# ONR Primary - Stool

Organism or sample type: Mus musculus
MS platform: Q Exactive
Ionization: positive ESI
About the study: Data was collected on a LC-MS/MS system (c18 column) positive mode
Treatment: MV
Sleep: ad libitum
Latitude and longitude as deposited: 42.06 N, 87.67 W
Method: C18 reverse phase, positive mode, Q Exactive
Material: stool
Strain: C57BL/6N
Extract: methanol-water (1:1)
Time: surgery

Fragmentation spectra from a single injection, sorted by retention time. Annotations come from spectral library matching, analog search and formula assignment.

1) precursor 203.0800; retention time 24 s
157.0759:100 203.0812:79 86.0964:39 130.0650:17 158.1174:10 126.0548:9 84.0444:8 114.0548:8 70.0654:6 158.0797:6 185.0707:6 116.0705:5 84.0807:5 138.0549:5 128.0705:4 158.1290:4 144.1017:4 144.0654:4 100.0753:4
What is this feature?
The ion is C11H11N2O2+.
Candidates for C11H10N2O2 [M+H]+, with the chance of each: 0.06 Imino-tryptophan, N=C(Cc1c[nH]c2ccccc12)C(=O)O | 0.04 1,2,3,6-tetrahydropyrrolo[3,2-e]indole-2-carboxylic acid, O=C(O)C1Cc2c(ccc3[nH]ccc23)N1 | 0.90 something else
Assigned peaks: 84.0444: C4H6NO+ | 114.0548: C5H8NO2+ | 126.0548: C6H8NO2+ | 130.0650: C9H8N+ | 138.0549: C7H8NO2+ | 157.0759: C10H9N2+ | 185.0707: C11H9N2O+ | 203.0812: precursor

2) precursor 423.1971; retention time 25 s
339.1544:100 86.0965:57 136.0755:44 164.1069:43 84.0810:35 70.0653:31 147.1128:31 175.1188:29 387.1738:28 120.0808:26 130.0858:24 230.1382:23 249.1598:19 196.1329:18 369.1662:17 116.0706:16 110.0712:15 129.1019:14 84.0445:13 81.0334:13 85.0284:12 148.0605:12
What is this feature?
C17H31N2O10+; most likely C17H30N2O10 as [M+H]+. No structure assigned. Class: Carboxylic acids and derivatives.
Candidates for C17H30N2O10 [M+H]+, with the chance of each: 0.14 N-Fructosyl isoleucylglutamate, CCC(C)C(NCC1(O)OCC(O)C(O)C1O)C(=O)NC(CCC(=O)O)C(=O)O | 0.10 CC(C)CC(NCC(=O)C(O)C(O)C(O)CO)C(=O)NC(CCC(=O)O)C(=O)O (in silico) | 0.76 something else
Assigned peaks: 70.0653: C4H8N+ | 81.0334: C5H5O+ | 84.0445: C4H6NO+ | 84.0810: C5H10N+ | 85.0284: C4H5O2+ | 86.0965: C5H12N+ | 116.0706: C5H10NO2+ | 120.0808: C8H10N+ | 129.1019: C6H13N2O+ | 130.0858: C6H12NO2+ | 136.0755: C8H10NO+ | 147.1128: C6H15N2O2+ | 148.0605: C5H10NO4+ | 164.1069: C10H14NO+ | 196.1329: C11H18NO2+ | 230.1382: C11H20NO4+ | 249.1598: C14H21N2O2+ | 339.1544: C16H23N2O6+ | 369.1662: C17H25N2O7+

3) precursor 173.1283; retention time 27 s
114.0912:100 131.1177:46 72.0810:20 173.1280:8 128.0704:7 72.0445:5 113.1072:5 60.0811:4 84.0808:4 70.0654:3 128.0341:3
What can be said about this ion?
C8H16N2O2, seen as [M+H]+. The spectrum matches N-(4-acetamidobutyl)acetamide, CC(=O)NCCCCNC(C)=O (MSI level 2). Class: Organic acids and derivatives > Carboxylic acids and derivatives.
Assigned peaks: 70.0654: C4H8N+ | 72.0445: C3H6NO+ | 72.0810: C4H10N+ | 84.0808: C5H10N+ | 113.1072: C6H13N2+ | 114.0912: C6H12NO+ (*CCCCNC(C)=O) | 131.1177: C6H15N2O+ | 173.1280: precursor

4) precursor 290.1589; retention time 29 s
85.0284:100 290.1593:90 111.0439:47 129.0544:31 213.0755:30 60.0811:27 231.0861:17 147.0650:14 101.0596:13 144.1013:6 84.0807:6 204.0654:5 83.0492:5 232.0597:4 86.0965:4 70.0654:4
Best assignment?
[M+H]+ of CAR 6:1;O2, C13H23NO6; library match, given at the level the spectrum supports. The places of the oxygens and of any double bond are not determined. Compound class: acylcarnitine.
Assigned peaks: 60.0811: C3H10N+ | 83.0492: C5H7O+ | 85.0284: C4H5O2+ | 101.0596: C5H9O2+ | 111.0439: C6H7O2+ | 129.0544: C6H9O3+ | 144.1013: C7H14NO2+ | 213.0755: C10H13O5+ | 231.0861: C10H15O6+ | 290.1593: precursor

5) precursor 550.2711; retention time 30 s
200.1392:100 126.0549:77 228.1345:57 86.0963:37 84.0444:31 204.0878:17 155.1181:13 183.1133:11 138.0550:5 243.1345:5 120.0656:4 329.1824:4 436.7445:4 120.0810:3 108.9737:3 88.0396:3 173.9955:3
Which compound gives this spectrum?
C22H40N5O11+; most likely C22H39N5O11 as [M+H]+. No structure assigned.
Candidates for C22H39N5O11 [M+H]+, with the chance of each: 0.08 CCC(C)C(NC(=O)C(N)CC(=O)NC1OC(CO)C(O)C(O)C1NC(C)=O)C(=O)NC(C(=O)O)C(C)O (in silico) | 0.03 CCC(C)C(NC(=O)C(N)CC(N)=O)C(=O)NC(C(=O)O)C(C)OC1OC(CO)C(O)C(O)C1NC(C)=O (in silico) | 0.89 something else
Assigned peaks: 84.0444: C4H6NO+ | 86.0963: C5H12N+ | 120.0656: C4H10NO3+ | 126.0549: C6H8NO2+ | 138.0550: C7H8NO2+ | 155.1181: C8H15N2O+ | 183.1133: C9H15N2O2+ | 200.1392: C9H18N3O2+ | 204.0878: C9H10N5O+ | 228.1345: C10H18N3O3+ | 243.1345: C11H19N2O4+

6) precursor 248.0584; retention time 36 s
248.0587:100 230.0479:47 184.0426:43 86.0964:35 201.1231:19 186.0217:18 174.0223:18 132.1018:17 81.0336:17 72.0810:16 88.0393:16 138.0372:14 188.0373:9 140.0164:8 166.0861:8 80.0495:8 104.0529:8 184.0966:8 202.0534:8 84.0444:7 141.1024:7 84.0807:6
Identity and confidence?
C9H14NO5S+; most likely C9H13NO5S as [M+H]+. No structure assigned.
Assigned peaks: 72.0810: C4H10N+ | 80.0495: C5H6N+ | 81.0336: C5H5O+ | 84.0444: C4H6NO+ | 84.0807: C5H10N+ | 86.0964: C5H12N+ | 88.0393: C3H6NO2+ | 104.0529: C4H10NS+ | 132.1018: C6H14NO2+ | 138.0372: C7H8NS+ | 140.0164: C6H6NOS+ | 166.0861: C9H12NO2+ | 174.0223: C6H8NO3S+ | 184.0426: C8H10NO2S+ | 184.0966: C9H14NO3+ | 186.0217: C7H8NO3S+ | 188.0373: C7H10NO3S+ | 202.0534: C8H12NO3S+ | 230.0479: C9H12NO4S+ | 248.0587: precursor

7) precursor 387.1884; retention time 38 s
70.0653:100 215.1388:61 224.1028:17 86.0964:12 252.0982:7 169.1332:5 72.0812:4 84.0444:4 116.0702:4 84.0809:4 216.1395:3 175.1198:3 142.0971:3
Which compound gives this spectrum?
C16H27N4O7+; most likely C16H26N4O7 as [M+H]+. No structure assigned. Class: Polypeptides.
Candidates for C16H26N4O7 [M+H]+, with the chance of each: 0.19 CC(C)C(NC(=O)C1CCCN1C(=O)CNC(=O)C(N)CC(=O)O)C(=O)O (in silico) | 0.81 something else
Assigned peaks: 70.0653: C4H8N+ | 72.0812: C4H10N+ | 84.0444: C4H6NO+ | 86.0964: C5H12N+ | 169.1332: C9H17N2O+ | 215.1388: C10H19N2O3+ | 224.1028: C10H14N3O3+ | 252.0982: C11H14N3O4+

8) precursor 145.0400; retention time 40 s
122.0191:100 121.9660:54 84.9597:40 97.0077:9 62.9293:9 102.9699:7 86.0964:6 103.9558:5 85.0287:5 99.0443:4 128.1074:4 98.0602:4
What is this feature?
Not annotated.

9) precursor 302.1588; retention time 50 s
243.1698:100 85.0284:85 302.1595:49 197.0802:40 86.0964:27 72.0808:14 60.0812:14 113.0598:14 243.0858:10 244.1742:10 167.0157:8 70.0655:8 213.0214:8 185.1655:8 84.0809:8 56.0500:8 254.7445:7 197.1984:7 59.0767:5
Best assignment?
Lipid: CAR 7:2;O2 (C14H23NO6, [M+H]+).
Assigned peaks: 56.0500: C3H6N+ | 60.0812: C3H10N+ | 70.0655: C4H8N+ | 72.0808: C4H10N+ | 84.0809: C5H10N+ | 85.0284: C4H5O2+ | 86.0964: C5H12N+ | 113.0598: C6H9O2+ | 197.0802: C10H13O4+ | 243.0858: C11H15O6+ | 302.1595: precursor

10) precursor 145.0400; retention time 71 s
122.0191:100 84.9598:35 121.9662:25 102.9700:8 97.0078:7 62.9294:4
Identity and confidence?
No annotation.

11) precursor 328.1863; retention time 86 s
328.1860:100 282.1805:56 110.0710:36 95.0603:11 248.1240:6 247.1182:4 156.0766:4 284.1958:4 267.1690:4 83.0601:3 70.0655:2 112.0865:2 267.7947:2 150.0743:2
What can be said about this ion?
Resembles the [M+H]+ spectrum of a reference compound (CCCCCCCCC(=O)NC(Cc1c[nH]cn1)C(=O)O, m/z 296.1969); the precursor differs by +O2. (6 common, 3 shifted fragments) Ion C15H26N3O5+, neutral C15H25N3O5. The formula is firmer than the structure.
Assigned peaks: 70.0655: C4H8N+ | 83.0601: C4H7N2+ | 95.0603: C5H7N2+ | 110.0710: C5H8N3+ | 112.0865: C5H10N3+ | 156.0766: C6H10N3O2+ | 267.1690: C14H23N2O3+ | 282.1805: C14H24N3O3+ | 284.1958: C14H26N3O3+ | 328.1860: precursor

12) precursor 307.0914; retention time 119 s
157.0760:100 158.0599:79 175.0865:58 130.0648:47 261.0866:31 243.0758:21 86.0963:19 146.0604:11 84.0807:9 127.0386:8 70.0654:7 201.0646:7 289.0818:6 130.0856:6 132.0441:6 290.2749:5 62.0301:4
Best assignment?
C14H15N2O6+; most likely C14H14N2O6 as [M+H]+. No structure assigned.
Assigned peaks: 70.0654: C4H8N+ | 84.0807: C5H10N+ | 127.0386: C6H7O3+ | 130.0648: C9H8N+ | 132.0441: C8H6NO+ | 146.0604: C9H8NO+ | 157.0760: C10H9N2+ | 158.0599: C10H8NO+ | 175.0865: C10H11N2O+ | 243.0758: C13H11N2O3+ | 261.0866: C13H13N2O4+ | 289.0818: C14H13N2O5+

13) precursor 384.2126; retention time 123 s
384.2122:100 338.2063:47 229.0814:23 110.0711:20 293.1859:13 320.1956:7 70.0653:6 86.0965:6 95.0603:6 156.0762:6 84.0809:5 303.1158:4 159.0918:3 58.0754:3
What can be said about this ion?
C18H30N3O6+; most likely C18H29N3O6 as [M+H]+. No structure assigned.
Candidates for C18H29N3O6 [M+H]+, with the chance of each: 0.12 O=C(O)CCCCCCCCCC(O)C(=O)NC(Cc1cnc[nH]1)C(=O)O (in silico) | 0.03 O=C(CCCCCCCC(=O)OCCCO)NC(Cc1c[nH]cn1)C(=O)O (in silico) | 0.85 something else
Assigned peaks: 70.0653: C4H8N+ | 84.0809: C5H10N+ | 86.0965: C5H12N+ | 95.0603: C5H7N2+ | 110.0711: C5H8N3+ | 156.0762: C6H10N3O2+ | 159.0918: C10H11N2+ | 229.0814: C9H13N2O5+ | 293.1859: C16H25N2O3+ | 320.1956: C17H26N3O3+ | 338.2063: C17H28N3O4+ | 384.2122: precursor

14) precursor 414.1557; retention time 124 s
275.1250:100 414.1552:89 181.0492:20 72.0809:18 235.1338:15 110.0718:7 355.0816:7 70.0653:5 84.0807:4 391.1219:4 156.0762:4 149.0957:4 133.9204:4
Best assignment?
Unassigned.

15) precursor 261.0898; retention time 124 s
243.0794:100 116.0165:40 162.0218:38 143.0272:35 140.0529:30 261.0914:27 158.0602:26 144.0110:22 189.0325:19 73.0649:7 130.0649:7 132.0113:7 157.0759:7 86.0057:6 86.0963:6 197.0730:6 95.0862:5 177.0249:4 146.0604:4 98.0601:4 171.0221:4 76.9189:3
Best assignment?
C10H17N2O4S+; most likely C10H16N2O4S as [M+H]+. No structure assigned. Class: Carboxylic acids and derivatives.
Assigned peaks: 73.0649: C4H9O+ | 86.0057: C3H4NS+ | 86.0963: C5H12N+ | 95.0862: C7H11+ | 116.0165: C4H6NOS+ | 130.0649: C9H8N+ | 132.0113: C4H6NO2S+ | 140.0529: C7H10NS+ | 143.0272: C5H7N2OS+ | 144.0110: C5H6NO2S+ | 157.0759: C10H9N2+ | 158.0602: C10H8NO+ | 162.0218: C5H8NO3S+ | 189.0325: C6H9N2O3S+ | 243.0794: C10H15N2O3S+ | 261.0914: precursor

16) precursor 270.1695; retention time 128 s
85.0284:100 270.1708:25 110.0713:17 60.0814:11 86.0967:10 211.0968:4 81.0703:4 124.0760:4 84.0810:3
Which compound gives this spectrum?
[M+H]+ of CAR 7:2, C14H23NO4 (rule-based lipid annotation).
Assigned peaks: 60.0814: C3H10N+ | 85.0284: C4H5O2+ | 86.0967: C5H12N+ | 211.0968: C11H15O4+ | 270.1708: precursor

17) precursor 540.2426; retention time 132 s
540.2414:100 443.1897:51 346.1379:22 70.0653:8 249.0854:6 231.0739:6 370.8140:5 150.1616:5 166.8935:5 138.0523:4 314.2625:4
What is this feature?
C25H35N5NaO7+; most likely C25H35N5O7 as [M+Na]+. No structure assigned. Class: Carboxylic acids and derivatives.
Candidates for C25H35N5O7 [M+Na]+, with the chance of each: 0.22 O=C1CCC(C(=O)N2CCCC2C(=O)N2CCCC2C(=O)N2CCCC2C(=O)N2CCCC2C(=O)O)N1 (in silico) | 0.78 something else
Assigned peaks: 70.0653: C4H8N+ | 138.0523: C5H9NNaO2+ | 231.0739: C10H12N2NaO3+ | 346.1379: C15H21N3NaO5+ | 443.1897: C20H28N4NaO6+ | 540.2414: precursor

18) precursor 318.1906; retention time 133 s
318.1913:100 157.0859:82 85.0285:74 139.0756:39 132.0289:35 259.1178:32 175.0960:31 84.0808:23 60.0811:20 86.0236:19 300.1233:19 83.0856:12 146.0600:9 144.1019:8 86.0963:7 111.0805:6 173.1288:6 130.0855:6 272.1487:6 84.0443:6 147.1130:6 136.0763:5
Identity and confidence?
acylcarnitine; CAR 8:1;O2; C15H27NO6; [M+H]+.
Assigned peaks: 60.0811: C3H10N+ | 83.0856: C6H11+ | 84.0443: C4H6NO+ | 84.0808: C5H10N+ | 85.0285: C4H5O2+ | 86.0236: C3H4NO2+ | 86.0963: C5H12N+ | 111.0805: C7H11O+ | 130.0855: C6H12NO2+ | 132.0289: C4H6NO4+ | 136.0763: C8H10NO+ | 139.0756: C8H11O2+ | 144.1019: C7H14NO2+ | 146.0600: C9H8NO+ | 157.0859: C8H13O3+ | 175.0960: C8H15O4+ | 259.1178: C12H19O6+ | 272.1487: C13H22NO5+ | 318.1913: precursor

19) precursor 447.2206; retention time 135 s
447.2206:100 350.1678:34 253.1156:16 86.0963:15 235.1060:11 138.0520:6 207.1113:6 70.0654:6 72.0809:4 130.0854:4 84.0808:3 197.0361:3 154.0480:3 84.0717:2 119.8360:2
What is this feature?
C20H32N4NaO6+; most likely C20H32N4O6 as [M+Na]+. No structure assigned. Class: Polypeptides.
Assigned peaks: 70.0654: C4H8N+ | 72.0809: C4H10N+ | 84.0808: C5H10N+ | 86.0963: C5H12N+ | 130.0854: C6H12NO2+ | 138.0520: C5H9NNaO2+ | 154.0480: C5H9NNaO3+ | 235.1060: C10H16N2NaO3+ | 253.1156: C10H18N2NaO4+ | 350.1678: C15H25N3NaO5+ | 447.2206: precursor

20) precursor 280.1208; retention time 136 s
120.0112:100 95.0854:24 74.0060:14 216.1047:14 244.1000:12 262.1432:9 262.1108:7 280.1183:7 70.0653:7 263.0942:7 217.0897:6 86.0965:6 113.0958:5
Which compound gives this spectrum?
C11H22NO5S+; most likely C11H21NO5S as [M+H]+. No structure assigned. Class: Carboxylic acids and derivatives.
Candidates for C11H21NO5S [M+H]+, with the chance of each: 0.15 CCCCCC(O)C(SCC(N)C(=O)O)C(=O)O (in silico) | 0.85 something else
Assigned peaks: 70.0653: C4H8N+ | 74.0060: C2H4NS+ | 86.0965: C5H12N+ | 95.0854: C7H11+ | 113.0958: C7H13O+ | 120.0112: C3H6NO2S+ | 216.1047: C10H18NO2S+ | 217.0897: C10H17O3S+ | 244.1000: C11H18NO3S+ | 262.1108: C11H20NO4S+ | 263.0942: C11H19O5S+ | 280.1183: precursor

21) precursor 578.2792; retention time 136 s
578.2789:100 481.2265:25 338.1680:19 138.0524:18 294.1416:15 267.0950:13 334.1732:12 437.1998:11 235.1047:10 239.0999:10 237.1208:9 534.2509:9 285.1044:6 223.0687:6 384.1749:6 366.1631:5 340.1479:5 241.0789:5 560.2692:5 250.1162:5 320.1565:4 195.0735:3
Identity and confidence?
C25H41N5NaO9+; most likely C25H41N5O9 as [M+Na]+. No structure assigned.
Assigned peaks: 138.0524: C5H9NNaO2+ | 195.0735: C7H12N2NaO3+ | 223.0687: C8H12N2NaO4+ | 235.1047: C10H16N2NaO3+ | 237.1208: C10H18N2NaO3+ | 239.0999: C9H16N2NaO4+ | 241.0789: C8H14N2NaO5+ | 250.1162: C10H17N3NaO3+ | 267.0950: C10H16N2NaO5+ | 340.1479: C13H23N3NaO6+ | 437.1998: C18H30N4NaO7+ | 481.2265: C20H34N4NaO8+ | 534.2509: C23H37N5NaO8+ | 560.2692: C25H39N5NaO8+ | 578.2789: precursor

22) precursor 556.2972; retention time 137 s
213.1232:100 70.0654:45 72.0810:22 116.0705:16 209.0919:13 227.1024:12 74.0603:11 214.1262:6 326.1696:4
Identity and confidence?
C25H42N5O9+; most likely C25H41N5O9 as [M+H]+. No structure assigned. Class: Polypeptides.
Candidates for C25H41N5O9 [M+H]+, with the chance of each: 0.20 CC(=O)NC(C(=O)NC(C(=O)NC(C(=O)N1CCCC1C(=O)N1CCCC1C(=O)O)C(C)C)C(C)O)C(C)O (in silico) | 0.80 something else
Assigned peaks: 70.0654: C4H8N+ | 72.0810: C4H10N+ | 74.0603: C3H8NO+ | 116.0705: C5H10NO2+ | 209.0919: C10H13N2O3+ | 213.1232: C10H17N2O3+ | 227.1024: C10H15N2O4+ | 326.1696: C15H24N3O5+

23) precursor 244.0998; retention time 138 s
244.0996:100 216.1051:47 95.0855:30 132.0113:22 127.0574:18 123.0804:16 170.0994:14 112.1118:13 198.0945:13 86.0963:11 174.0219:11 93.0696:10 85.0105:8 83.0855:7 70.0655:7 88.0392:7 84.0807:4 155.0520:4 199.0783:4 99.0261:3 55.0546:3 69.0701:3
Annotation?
The ion is C11H18NO3S+.
Assigned peaks: 55.0546: C4H7+ | 69.0701: C5H9+ | 70.0655: C4H8N+ | 83.0855: C6H11+ | 84.0807: C5H10N+ | 85.0105: C4H5S+ | 86.0963: C5H12N+ | 88.0392: C3H6NO2+ | 93.0696: C7H9+ | 95.0855: C7H11+ | 99.0261: C5H7S+ | 112.1118: C7H14N+ | 123.0804: C8H11O+ | 127.0574: C7H11S+ | 132.0113: C4H6NO2S+ | 155.0520: C8H11OS+ | 170.0994: C9H16NS+ | 174.0219: C6H8NO3S+ | 198.0945: C10H16NOS+ | 199.0783: C10H15O2S+ | 216.1051: C10H18NO2S+ | 244.0996: precursor

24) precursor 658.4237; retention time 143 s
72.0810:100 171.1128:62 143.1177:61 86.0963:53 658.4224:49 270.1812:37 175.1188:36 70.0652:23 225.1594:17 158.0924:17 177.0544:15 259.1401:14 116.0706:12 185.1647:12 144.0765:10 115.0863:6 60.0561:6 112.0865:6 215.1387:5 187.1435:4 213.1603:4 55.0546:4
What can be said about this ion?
C29H56N9O8+; most likely C29H55N9O8 as [M+H]+. No structure assigned.
Assigned peaks: 70.0652: C4H8N+ | 72.0810: C4H10N+ | 86.0963: C5H12N+ | 112.0865: C5H10N3+ | 115.0863: C5H11N2O+ | 116.0706: C5H10NO2+ | 143.1177: C7H15N2O+ | 144.0765: C5H10N3O2+ | 158.0924: C6H12N3O2+ | 171.1128: C8H15N2O2+ | 175.1188: C6H15N4O2+ | 177.0544: C10H9O3+ | 185.1647: C10H21N2O+ | 187.1435: C9H19N2O2+ | 215.1387: C10H19N2O3+ | 225.1594: C12H21N2O2+ | 270.1812: C13H24N3O3+ | 658.4224: precursor

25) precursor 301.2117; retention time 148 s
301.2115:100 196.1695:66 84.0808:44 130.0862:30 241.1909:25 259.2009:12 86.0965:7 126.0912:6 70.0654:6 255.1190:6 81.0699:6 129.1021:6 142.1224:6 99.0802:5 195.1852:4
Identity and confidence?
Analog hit: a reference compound | CCC=CCCCNCCCCC(NC(C)=O)C(=O)O | [M+H]+ | delta +15.9949 | +O. 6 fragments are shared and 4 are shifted. Likely C15H28N2O4, observed as [M+H]+. Likely change: an extra oxygen (hydroxylated or oxidized form). Treat the relationship as a lead only.
Assigned peaks: 84.0808: C5H10N+ | 86.0965: C5H12N+ | 126.0912: C7H12NO+ | 129.1021: C6H13N2O+ | 130.0862: C6H12NO2+ | 196.1695: C12H22NO+ | 241.1909: C13H25N2O2+ | 259.2009: C13H27N2O3+ | 301.2115: precursor
